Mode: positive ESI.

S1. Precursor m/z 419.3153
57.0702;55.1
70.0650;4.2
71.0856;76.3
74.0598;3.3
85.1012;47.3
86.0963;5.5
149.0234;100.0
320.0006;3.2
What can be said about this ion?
Ion C26H43O4+; neutral C26H42O4, RDBE 6; structure open. tR 95 s.
Peak assignments: 57.0702 = C4H9+; 71.0856 = C5H11+; 85.1012 = C6H13+; 149.0234 = C8H5O3+

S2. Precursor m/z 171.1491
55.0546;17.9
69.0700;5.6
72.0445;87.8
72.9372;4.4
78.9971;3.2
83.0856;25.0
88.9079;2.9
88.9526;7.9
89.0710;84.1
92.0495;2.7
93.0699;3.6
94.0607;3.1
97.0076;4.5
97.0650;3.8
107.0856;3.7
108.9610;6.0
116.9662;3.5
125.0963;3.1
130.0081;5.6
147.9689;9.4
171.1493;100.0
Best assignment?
C9H19N2O+; most likely C9H18N2O as [M+H]+. No structure assigned. tR 99 s.
Peak assignments: 55.0546 = C4H7+ (C5H12N2O lost); 69.0700 = C5H9+ (C4H10N2O lost); 72.0445 = C3H6NO+ (C6H13N lost); 83.0856 = C6H11+ (C3H8N2O lost); 89.0710 = C3H9N2O+ (C6H10 lost); 93.0699 = C7H9+ (C2H10N2O lost); 97.0650 = C6H9O+ (C3H10N2 lost); 107.0856 = C8H11+ (CH8N2O lost); 171.1493 = C9H19N2O+ precursor
Possible structures for C9H18N2O [M+H]+ (probability): 3-Cyclohexyl-1,1-dimethylurea, CN(C)C(=O)NC1CCCCC1: 0.32; something else: 0.68

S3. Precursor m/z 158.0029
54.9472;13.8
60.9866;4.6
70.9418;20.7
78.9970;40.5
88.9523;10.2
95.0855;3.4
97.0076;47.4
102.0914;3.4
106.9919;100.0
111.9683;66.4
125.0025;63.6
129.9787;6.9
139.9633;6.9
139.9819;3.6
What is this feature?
Unknown. tR 100 s.

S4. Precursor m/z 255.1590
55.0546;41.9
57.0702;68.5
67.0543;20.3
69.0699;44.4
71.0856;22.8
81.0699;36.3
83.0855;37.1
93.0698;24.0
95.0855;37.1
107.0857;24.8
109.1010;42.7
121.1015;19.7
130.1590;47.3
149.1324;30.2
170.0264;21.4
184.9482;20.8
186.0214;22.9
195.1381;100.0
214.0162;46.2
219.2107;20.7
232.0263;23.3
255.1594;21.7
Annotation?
Composition C14H23O4+; not identified further. tR 107 s.
Peak assignments: 55.0546 = C4H7+; 57.0702 = C4H9+ (C10H14O4 lost); 67.0543 = C5H7+ (C9H16O4 lost); 69.0699 = C5H9+ (C9H14O4 lost); 71.0856 = C5H11+ (C9H12O4 lost); 81.0699 = C6H9+ (C8H14O4 lost); 83.0855 = C6H11+ (C8H12O4 lost); 93.0698 = C7H9+ (C7H14O4 lost); 95.0855 = C7H11+ (C7H12O4 lost); 107.0857 = C8H11+ (C6H12O4 lost); 109.1010 = C8H13+ (C6H10O4 lost); 121.1015 = C9H13+ (C5H10O4 lost); 149.1324 = C11H17+ (C3H6O4 lost); 195.1381 = C12H19O2+ (C2H4O2 lost); 255.1594 = C14H23O4+ precursor

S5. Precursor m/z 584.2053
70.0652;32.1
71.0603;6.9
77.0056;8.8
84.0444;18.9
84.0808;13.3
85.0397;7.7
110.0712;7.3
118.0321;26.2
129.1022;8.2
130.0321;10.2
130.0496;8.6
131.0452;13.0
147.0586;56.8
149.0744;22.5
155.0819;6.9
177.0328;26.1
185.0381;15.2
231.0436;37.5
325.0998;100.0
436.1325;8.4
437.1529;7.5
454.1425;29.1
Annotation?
C21H38N5O10S2+; most likely C21H37N5O10S2 as [M+H]+. No structure assigned. tR 125 s.
Peak assignments: 70.0652 = C4H8N+; 71.0603 = C3H7N2+; 77.0056 = C2H5OS+; 84.0444 = C4H6NO+; 84.0808 = C5H10N+; 85.0397 = C3H5N2O+; 110.0712 = C5H8N3+; 118.0321 = C4H8NOS+; 129.1022 = C6H13N2O+; 130.0321 = C5H8NOS+; 130.0496 = C5H8NO3+; 131.0452 = C4H7N2O3+; 147.0586 = C5H11N2OS+; 149.0744 = C5H13N2OS+; 155.0819 = C7H11N2O2+; 436.1325 = C15H26N5O6S2+ (C6H12O4 lost); 437.1529 = C16H29N4O6S2+ (C5H9NO4 lost); 454.1425 = C15H28N5O7S2+ (C6H10O3 lost)
Possible structures for C21H37N5O10S2 [M+H]+ (probability): CC(C)(CO)C(O)C(=O)NCCC(=O)NCCSSCC(NC(=O)CCC(N)C(=O)O)C(=O)NCC(=O)O (in silico): 0.23; something else: 0.77

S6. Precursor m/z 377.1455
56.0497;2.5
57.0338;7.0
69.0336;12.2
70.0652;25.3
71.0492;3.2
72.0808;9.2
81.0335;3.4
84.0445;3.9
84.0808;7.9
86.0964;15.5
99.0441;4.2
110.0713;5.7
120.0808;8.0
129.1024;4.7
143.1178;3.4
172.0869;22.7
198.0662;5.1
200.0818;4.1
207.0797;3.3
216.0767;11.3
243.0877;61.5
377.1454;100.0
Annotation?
[M+H]+ of C17H20N4O6. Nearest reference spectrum Riboflavin, Cc1cc2nc3c(=O)[nH]c(=O)nc-3n(CC(O)C(O)C(O)CO)c2cc1C; the fit is partial, so an isomer is as likely. Class: Organoheterocyclic compounds / Pteridines and derivatives. tR 133 s.
Peak assignments: 57.0338 = C3H5O+; 69.0336 = C4H5O+; 71.0492 = C4H7O+; 81.0335 = C5H5O+; 99.0441 = C5H7O2+; 172.0869 = C10H10N3+; 198.0662 = C11H8N3O+ (C6H13NO5 lost); 200.0818 = C11H10N3O+ (C6H11NO5 lost); 216.0767 = C11H10N3O2+ (C6H11NO4 lost); 243.0877 = C12H11N4O2+ (C5H10O4 lost); 377.1454 = C17H21N4O6+ precursor

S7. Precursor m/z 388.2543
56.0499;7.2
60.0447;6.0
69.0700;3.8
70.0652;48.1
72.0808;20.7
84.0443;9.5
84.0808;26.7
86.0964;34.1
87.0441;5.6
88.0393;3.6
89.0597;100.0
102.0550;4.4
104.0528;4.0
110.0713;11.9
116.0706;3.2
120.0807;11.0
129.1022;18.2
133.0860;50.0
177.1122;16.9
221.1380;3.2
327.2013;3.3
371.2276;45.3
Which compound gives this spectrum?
Composition C16H38NO9+; not identified further. tR 134 s.
Peak assignments: 87.0441 = C4H7O2+; 89.0597 = C4H9O2+; 133.0860 = C6H13O3+; 177.1122 = C8H17O4+; 371.2276 = C16H35O9+ (NH3 lost)

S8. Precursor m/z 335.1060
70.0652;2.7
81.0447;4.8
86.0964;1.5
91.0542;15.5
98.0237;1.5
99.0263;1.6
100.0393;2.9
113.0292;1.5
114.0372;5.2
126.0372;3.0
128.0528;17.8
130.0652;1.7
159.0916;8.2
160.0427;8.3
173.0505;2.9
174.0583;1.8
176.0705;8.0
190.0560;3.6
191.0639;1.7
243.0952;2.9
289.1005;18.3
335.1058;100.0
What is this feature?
Formula C16H18N2O4S, ion [M+H]+. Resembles Penicillin G (CC1(C)SC2C(NC(=O)Cc3ccccc3)C(=O)N2C1C(=O)O) but not peak for peak; possibly an isomer. (Organic acids and derivatives > Carboxylic acids and derivatives). tR 135 s.
Peak assignments: 70.0652 = C4H8N+; 81.0447 = C4H5N2+; 91.0542 = C7H7+; 98.0237 = C4H4NO2+; 99.0263 = C5H7S+; 100.0393 = C4H6NO2+; 114.0372 = C5H8NS+; 126.0372 = C6H8NS+; 128.0528 = C6H10NS+; 130.0652 = C9H8N+; 159.0916 = C10H11N2+ (C6H8O4S lost); 160.0427 = C6H10NO2S+ (C10H9NO2 lost); 176.0705 = C10H10NO2+ (C6H9NO2S lost); 190.0560 = C10H10N2S+•; 191.0639 = C10H11N2S+ (C6H8O4 lost); 243.0952 = C14H15N2S+ (C2H4O4 lost); 289.1005 = C15H17N2O2S+ (CH2O2 lost); 335.1058 = C16H19N2O4S+ precursor

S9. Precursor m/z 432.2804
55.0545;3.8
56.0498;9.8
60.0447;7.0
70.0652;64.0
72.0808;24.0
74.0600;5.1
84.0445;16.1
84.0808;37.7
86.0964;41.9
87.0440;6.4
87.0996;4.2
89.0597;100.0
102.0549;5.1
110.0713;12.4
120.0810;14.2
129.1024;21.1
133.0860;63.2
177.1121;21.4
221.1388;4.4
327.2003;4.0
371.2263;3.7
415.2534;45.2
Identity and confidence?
Composition C18H42NO10+; not identified further. tR 136 s.
Peak assignments: 87.0440 = C4H7O2+; 89.0597 = C4H9O2+; 133.0860 = C6H13O3+; 177.1121 = C8H17O4+; 221.1388 = C10H21O5+; 327.2003 = C14H31O8+ (C4H11NO2 lost); 415.2534 = C18H39O10+ (NH3 lost)

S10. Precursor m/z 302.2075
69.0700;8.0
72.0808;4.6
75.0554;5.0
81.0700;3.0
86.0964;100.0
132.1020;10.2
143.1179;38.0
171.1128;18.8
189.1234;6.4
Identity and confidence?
C14H28N3O4+; most likely C14H27N3O4 as [M+H]+. No structure assigned. tR 136 s.
Peak assignments: 69.0700 = C5H9+; 72.0808 = C4H10N+; 75.0554 = C2H7N2O+; 86.0964 = C5H12N+; 132.1020 = C6H14NO2+ (C8H14N2O2 lost); 143.1179 = C7H15N2O+ (C7H13NO3 lost); 171.1128 = C8H15N2O2+ (C6H13NO2 lost); 189.1234 = C8H17N2O3+ (C6H11NO lost)

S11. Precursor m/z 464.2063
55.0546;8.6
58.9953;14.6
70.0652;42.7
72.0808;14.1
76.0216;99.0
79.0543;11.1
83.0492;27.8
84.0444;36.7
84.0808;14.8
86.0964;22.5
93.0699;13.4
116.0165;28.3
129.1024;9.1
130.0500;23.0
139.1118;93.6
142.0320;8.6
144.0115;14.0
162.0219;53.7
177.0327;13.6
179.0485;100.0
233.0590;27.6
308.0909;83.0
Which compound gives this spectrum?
Level 3: C19H33N3O8S | [M+H]+ | 4-hydroxynonenal glutathione or isomer | CCCCCC(O)C(CC=O)SCC(NC(=O)CCC(N)C(=O)O)C(=O)NCC(=O)O. tR 138 s.
Peak assignments: 76.0216 = C2H6NS+; 83.0492 = C5H7O+; 84.0444 = C4H6NO+; 84.0808 = C5H10N+; 86.0964 = C5H12N+; 116.0165 = C4H6NOS+; 130.0500 = C5H8NO3+; 139.1118 = C9H15O+; 162.0219 = C5H8NO3S+; 308.0909 = C10H18N3O6S+ (C9H16O2 lost)

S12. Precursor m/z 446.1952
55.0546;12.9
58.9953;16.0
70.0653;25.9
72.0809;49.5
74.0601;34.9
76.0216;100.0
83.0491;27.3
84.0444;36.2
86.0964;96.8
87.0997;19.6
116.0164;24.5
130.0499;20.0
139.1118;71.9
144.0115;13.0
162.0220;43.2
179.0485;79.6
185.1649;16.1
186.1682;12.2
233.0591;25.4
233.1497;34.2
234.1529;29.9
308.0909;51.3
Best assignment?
C19H31N3O7S, [M+H]+: *NC(CCC(=O)NC(CS)C(=O)NCC(=O)O)C(=O)O with * = one 9:1 acyl chain or an isomer (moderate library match). tR 138 s.
Peak assignments: 55.0546 = C4H7+; 58.9953 = C2H3S+; 70.0653 = C4H8N+; 72.0809 = C4H10N+; 74.0601 = C3H8NO+; 76.0216 = C2H6NS+; 83.0491 = C5H7O+; 84.0444 = C4H6NO+; 86.0964 = C5H12N+; 116.0164 = C4H6NOS+; 130.0499 = C5H8NO3+; 139.1118 = C9H15O+; 144.0115 = C5H6NO2S+; 162.0220 = C5H8NO3S+; 185.1649 = C10H21N2O+; 233.1497 = C10H21N2O4+; 234.1529 = C11H24NO2S+; 308.0909 = C10H18N3O6S+ (C9H14O lost)

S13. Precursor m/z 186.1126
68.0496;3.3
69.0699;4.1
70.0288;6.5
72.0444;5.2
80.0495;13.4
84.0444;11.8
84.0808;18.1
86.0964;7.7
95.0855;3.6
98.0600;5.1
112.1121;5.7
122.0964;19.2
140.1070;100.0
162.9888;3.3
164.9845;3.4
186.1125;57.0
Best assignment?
Composition C9H16NO3+; not identified further. Likely class: Carboxylic acids and derivatives. tR 139 s.
Peak assignments: 69.0699 = C5H9+ (C4H7NO3 lost); 70.0288 = C3H4NO+ (C6H12O2 lost); 72.0444 = C3H6NO+ (C6H10O2 lost); 80.0495 = C5H6N+ (C4H10O3 lost); 84.0444 = C4H6NO+ (C5H10O2 lost); 84.0808 = C5H10N+ (C4H6O3 lost); 86.0964 = C5H12N+ (C4H4O3 lost); 98.0600 = C5H8NO+ (C4H8O2 lost); 112.1121 = C7H14N+ (C2H2O3 lost); 122.0964 = C8H12N+ (CH2O2 + H2O lost); 140.1070 = C8H14NO+ (CH2O2 lost); 186.1125 = C9H16NO3+ precursor

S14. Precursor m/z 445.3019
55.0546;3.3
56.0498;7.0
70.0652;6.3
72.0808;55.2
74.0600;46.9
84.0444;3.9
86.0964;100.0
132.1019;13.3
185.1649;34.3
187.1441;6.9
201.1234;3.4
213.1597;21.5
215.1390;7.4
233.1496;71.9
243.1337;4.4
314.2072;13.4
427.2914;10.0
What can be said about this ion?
C21H41N4O6+; most likely C21H40N4O6 as [M+H]+. No structure assigned. tR 139 s.
Peak assignments: 56.0498 = C3H6N+; 70.0652 = C4H8N+; 72.0808 = C4H10N+; 74.0600 = C3H8NO+; 86.0964 = C5H12N+; 132.1019 = C6H14NO2+; 185.1649 = C10H21N2O+; 187.1441 = C9H19N2O2+; 213.1597 = C11H21N2O2+; 215.1390 = C10H19N2O3+; 233.1496 = C10H21N2O4+; 243.1337 = C11H19N2O4+; 314.2072 = C15H28N3O4+ (C6H13NO2 lost); 427.2914 = C21H39N4O5+ (H2O lost)

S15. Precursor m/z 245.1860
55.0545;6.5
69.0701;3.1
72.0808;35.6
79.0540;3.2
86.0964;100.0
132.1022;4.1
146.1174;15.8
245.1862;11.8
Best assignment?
C12H25N2O3+; most likely C12H24N2O3 as [M+H]+. No structure assigned. Likely class: Carboxylic acids and derivatives. tR 139 s.
Peak assignments: 55.0545 = C4H7+ (C8H18N2O3 lost); 72.0808 = C4H10N+ (C8H15NO3 lost); 86.0964 = C5H12N+ (C7H13NO3 lost); 132.1022 = C6H14NO2+ (C6H11NO lost); 146.1174 = C7H16NO2+ (C5H9NO lost); 245.1862 = C12H25N2O3+ precursor

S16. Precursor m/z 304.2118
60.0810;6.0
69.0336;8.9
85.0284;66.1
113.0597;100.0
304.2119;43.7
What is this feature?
Lipid: CAR 8:0;O (C15H29NO5, [M+H]+). tR 140 s.
Peak assignments: 60.0810 = C3H10N+; 69.0336 = C4H5O+; 85.0284 = C4H5O2+; 113.0597 = C6H9O2+ (C9H21NO3 lost); 304.2119 = C15H30NO5+ precursor

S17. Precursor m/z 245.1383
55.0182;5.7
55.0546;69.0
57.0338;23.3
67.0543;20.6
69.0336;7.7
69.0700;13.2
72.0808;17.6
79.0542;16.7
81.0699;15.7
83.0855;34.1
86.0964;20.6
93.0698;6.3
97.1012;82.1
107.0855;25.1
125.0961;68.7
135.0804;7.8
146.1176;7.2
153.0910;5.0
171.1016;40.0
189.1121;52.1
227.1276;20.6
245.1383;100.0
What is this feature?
Formula C12H20O5 ([M+H]+), rings plus double bonds: 3. No structure assigned. tR 141 s.
Peak assignments: 55.0182 = C3H3O+ (C9H18O4 lost); 55.0546 = C4H7+ (C8H14O5 lost); 57.0338 = C3H5O+ (C9H16O4 lost); 67.0543 = C5H7+ (C7H14O5 lost); 69.0336 = C4H5O+ (C8H16O4 lost); 69.0700 = C5H9+ (C7H12O5 lost); 79.0542 = C6H7+ (C6H14O5 lost); 81.0699 = C6H9+ (C6H12O5 lost); 83.0855 = C6H11+ (C6H10O5 lost); 93.0698 = C7H9+ (C5H12O5 lost); 97.1012 = C7H13+ (C5H8O5 lost); 107.0855 = C8H11+ (C4H10O5 lost); 125.0961 = C8H13O+ (C4H8O4 lost); 135.0804 = C9H11O+ (C3H10O4 lost); 153.0910 = C9H13O2+ (C3H8O3 lost); 171.1016 = C9H15O3+ (C3H6O2 lost); 189.1121 = C9H17O4+ (C3H4O lost); 227.1276 = C12H19O4+ (H2O lost); 245.1383 = C12H21O5+ precursor

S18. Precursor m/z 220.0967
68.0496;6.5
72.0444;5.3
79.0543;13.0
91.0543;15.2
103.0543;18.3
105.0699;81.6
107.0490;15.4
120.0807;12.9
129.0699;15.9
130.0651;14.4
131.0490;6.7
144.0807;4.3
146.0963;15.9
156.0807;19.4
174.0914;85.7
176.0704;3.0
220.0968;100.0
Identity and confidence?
Composition C12H14NO3+; not identified further. Likely class: Carboxylic acids and derivatives. tR 141 s.
Peak assignments: 68.0496 = C4H6N+ (C8H8O3 lost); 72.0444 = C3H6NO+ (C9H8O2 lost); 79.0543 = C6H7+ (C6H7NO3 lost); 91.0543 = C7H7+ (C5H7NO3 lost); 103.0543 = C8H7+ (C4H7NO3 lost); 105.0699 = C8H9+ (C4H5NO3 lost); 107.0490 = C7H7O+ (C5H7NO2 lost); 120.0807 = C8H10N+ (C4H4O3 lost); 129.0699 = C10H9+ (C2H5NO3 lost); 130.0651 = C9H8N+ (C3H6O3 lost); 131.0490 = C9H7O+ (C3H7NO2 lost); 144.0807 = C10H10N+ (C2H4O3 lost); 146.0963 = C10H12N+ (C2H2O3 lost); 156.0807 = C11H10N+ (CH2O2 + H2O lost); 174.0914 = C11H12NO+ (CH2O2 lost); 220.0968 = C12H14NO3+ precursor

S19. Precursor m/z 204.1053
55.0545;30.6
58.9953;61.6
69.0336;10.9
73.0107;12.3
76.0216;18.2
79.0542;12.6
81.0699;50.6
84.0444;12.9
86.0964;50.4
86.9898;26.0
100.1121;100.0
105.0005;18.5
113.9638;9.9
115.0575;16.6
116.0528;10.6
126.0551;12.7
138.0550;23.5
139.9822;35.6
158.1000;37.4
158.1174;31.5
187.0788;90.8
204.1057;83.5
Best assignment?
C9H18NO2S+; most likely C9H17NO2S as [M+H]+. No structure assigned. Likely class: Carboxylic acids and derivatives. tR 141 s.
Peak assignments: 55.0545 = C4H7+ (C5H11NO2S lost); 58.9953 = C2H3S+ (C7H15NO2 lost); 69.0336 = C4H5O+ (C5H13NOS lost); 73.0107 = C3H5S+ (C6H13NO2 lost); 76.0216 = C2H6NS+ (C7H12O2 lost); 79.0542 = C6H7+ (C3H11NO2S lost); 81.0699 = C6H9+ (C3H9NO2S lost); 84.0444 = C4H6NO+ (C5H12OS lost); 86.0964 = C5H12N+ (C4H6O2S lost); 86.9898 = C3H3OS+ (C6H15NO lost); 100.1121 = C6H14N+ (C3H4O2S lost); 105.0005 = C3H5O2S+ (C6H13N lost); 115.0575 = C6H11S+ (C3H7NO2 lost); 116.0528 = C5H10NS+ (C4H8O2 lost); 126.0551 = C6H8NO2+ (C3H10S lost); 158.1000 = C8H16NS+ (CH2O2 lost); 158.1174 = C8H16NO2+ (CH2S lost); 187.0788 = C9H15O2S+ (NH3 lost); 204.1057 = C9H18NO2S+ precursor
Possible structures for C9H17NO2S [M+H]+ (probability): 2-pentyl-1,3-thiazolidine-4-carboxylic acid, CCCCCC1NC(C(=O)O)CS1: 0.27; 2-pentan-2-yl-1,3-thiazolidine-4-carboxylic acid, CCCC(C)C1NC(C(=O)O)CS1: 0.12; CC(C)CCC1NC(C(=O)O)CS1 (in silico): 0.04; CCC(C)CC1NC(C(=O)O)CS1 (in silico): 0.03; something else: 0.54

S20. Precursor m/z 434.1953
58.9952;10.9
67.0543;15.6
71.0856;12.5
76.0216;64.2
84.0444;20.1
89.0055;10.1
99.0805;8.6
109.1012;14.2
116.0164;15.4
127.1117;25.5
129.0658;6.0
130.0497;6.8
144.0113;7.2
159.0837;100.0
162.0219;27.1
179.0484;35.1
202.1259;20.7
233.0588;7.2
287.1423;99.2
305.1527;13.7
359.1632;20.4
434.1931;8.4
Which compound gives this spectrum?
C18H32N3O7S+; most likely C18H31N3O7S as [M+H]+. No structure assigned. tR 142 s.
Peak assignments: 58.9952 = C2H3S+; 67.0543 = C5H7+; 71.0856 = C5H11+; 76.0216 = C2H6NS+; 84.0444 = C4H6NO+; 89.0055 = C3H5OS+; 99.0805 = C6H11O+; 109.1012 = C8H13+; 116.0164 = C4H6NOS+; 127.1117 = C8H15O+; 129.0658 = C5H9N2O2+; 130.0497 = C5H8NO3+; 144.0113 = C5H6NO2S+; 159.0837 = C8H15OS+; 162.0219 = C5H8NO3S+; 202.1259 = C10H20NOS+; 287.1423 = C13H23N2O3S+ (C5H9NO4 lost); 305.1527 = C13H25N2O4S+ (C5H7NO3 lost); 359.1632 = C16H27N2O5S+ (C2H5NO2 lost); 434.1931 = C18H32N3O7S+ precursor
Possible structures for C18H31N3O7S [M+H]+ (probability): CCCCCC(=O)CCSCC(NC(=O)CCC(N)C(=O)O)C(=O)NCC(=O)O (in silico): 0.21; something else: 0.79

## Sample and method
Mass spectrometer: Q Exactive
Preparation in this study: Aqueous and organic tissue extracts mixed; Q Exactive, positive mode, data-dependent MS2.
Method: Q Exactive, positive mode, ddMS2
Run type: pooled QC
Title: Mice GIMap Oesophagus Positive
MassIVE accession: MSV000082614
